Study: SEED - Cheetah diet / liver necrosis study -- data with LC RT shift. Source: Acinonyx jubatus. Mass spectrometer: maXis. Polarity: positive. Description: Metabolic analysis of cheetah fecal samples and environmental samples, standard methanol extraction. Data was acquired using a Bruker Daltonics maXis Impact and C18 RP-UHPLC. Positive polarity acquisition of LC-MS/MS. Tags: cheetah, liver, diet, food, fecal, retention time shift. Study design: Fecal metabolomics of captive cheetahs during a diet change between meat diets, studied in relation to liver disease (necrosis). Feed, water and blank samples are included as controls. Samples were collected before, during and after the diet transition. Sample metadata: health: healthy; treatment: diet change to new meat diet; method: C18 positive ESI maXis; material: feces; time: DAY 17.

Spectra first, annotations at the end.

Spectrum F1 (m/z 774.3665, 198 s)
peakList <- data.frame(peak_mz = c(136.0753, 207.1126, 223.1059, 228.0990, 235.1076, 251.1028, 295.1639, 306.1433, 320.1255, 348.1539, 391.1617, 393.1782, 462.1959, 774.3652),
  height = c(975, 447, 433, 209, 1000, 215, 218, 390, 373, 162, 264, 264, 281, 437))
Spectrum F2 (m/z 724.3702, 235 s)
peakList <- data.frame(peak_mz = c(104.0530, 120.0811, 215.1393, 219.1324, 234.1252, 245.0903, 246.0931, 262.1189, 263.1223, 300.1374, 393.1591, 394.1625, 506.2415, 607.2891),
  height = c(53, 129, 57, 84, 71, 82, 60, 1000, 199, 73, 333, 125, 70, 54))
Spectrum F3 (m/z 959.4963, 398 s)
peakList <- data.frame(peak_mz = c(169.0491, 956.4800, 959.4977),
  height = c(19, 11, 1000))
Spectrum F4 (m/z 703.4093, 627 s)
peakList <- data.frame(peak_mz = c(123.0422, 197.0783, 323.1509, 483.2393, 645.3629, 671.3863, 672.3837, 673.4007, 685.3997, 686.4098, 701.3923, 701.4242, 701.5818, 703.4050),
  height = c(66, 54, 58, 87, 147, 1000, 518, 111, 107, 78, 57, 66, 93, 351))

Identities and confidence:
F1 (774.3665): C36H52N7O12+; most likely C36H51N7O12 as [M+H]+. No structure assigned. Class: Polypeptides. Estimated probability 0.95.
Annotated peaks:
774.3652 C36H52N7O12+ precursor
348.1539 C17H22N3O5+
320.1255 C16H14N7O+
306.1433 C15H20N3O4+
295.1639 C15H23N2O4+
235.1076 C12H15N2O3+
228.0990 C10H10N7+
223.1059 C9H13N5O2+•
207.1126 C11H15N2O2+
136.0753 C8H10NO+
Candidates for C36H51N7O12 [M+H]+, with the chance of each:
CC(C)CC(NC(=O)C(Cc1ccc(O)cc1)NC(=O)C(CO)NC(=O)C(CO)NC(=O)C(C)NC(=O)C(C)NC(=O)C(N)Cc1ccc(O)cc1)C(=O)O (in silico): 0.15
other: 0.85
F2 (724.3702): C33H54N7O9S+; most likely C33H53N7O9S as [M+H]+. No structure assigned. Class: Carboxylic acids and derivatives. Estimated probability 0.95.
Annotated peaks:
607.2891 C28H43N6O7S+
262.1189 C13H16N3O3+
245.0903 C5H17N4O5S+
215.1393 C10H19N2O3+
120.0811 C8H10N+
104.0530 C4H10NS+
F3 (959.4963): C49H76NaO17+; most likely C49H76O17 as [M+Na]+. No structure assigned. Another ion of the same compound would help confirm this. Estimated probability 0.92.
Annotated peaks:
959.4977 C49H76NaO17+ precursor
169.0491 C8H9O4+
F4 (703.4093): C35H56FN8O4S+ fits the precursor and fragments; [M+H]+ of C35H55FN8O4S. Structure not assigned.
Annotated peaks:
703.4050 C35H56FN8O4S+ precursor
685.3997 C35H54FN8O3S+
673.4007 C34H54FN8O3S+
671.3863 C34H52FN8O3S+
